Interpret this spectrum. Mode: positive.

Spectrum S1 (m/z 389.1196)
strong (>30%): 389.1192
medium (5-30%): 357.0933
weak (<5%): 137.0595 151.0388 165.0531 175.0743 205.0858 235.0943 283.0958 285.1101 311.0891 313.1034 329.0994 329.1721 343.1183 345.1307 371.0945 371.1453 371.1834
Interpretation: Ion C18H22NaO8+, likely [M+Na]+ of C18H22O8; structure open. Retention 6.1 min.
Assigned peaks: m/z 137.0595 C8H9O2+; m/z 151.0388 C8H7O3+; m/z 165.0531 C9H9O3+; m/z 175.0743 C11H11O2+; m/z 205.0858 C12H13O3+; m/z 283.0958 C17H15O4+; m/z 285.1101 C17H17O4+; m/z 311.0891 C18H15O5+; m/z 313.1034 C16H18NaO5+; m/z 329.0994 C16H18NaO6+; m/z 345.1307 C17H22NaO6+; m/z 357.0933 C17H18NaO7+; m/z 389.1192 C18H22NaO8+ precursor

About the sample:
Source given for the study: environmental samples
MS platform: LTQ Orbitrap Elite
This injection: material: sea spray aerosol on filter
Dataset: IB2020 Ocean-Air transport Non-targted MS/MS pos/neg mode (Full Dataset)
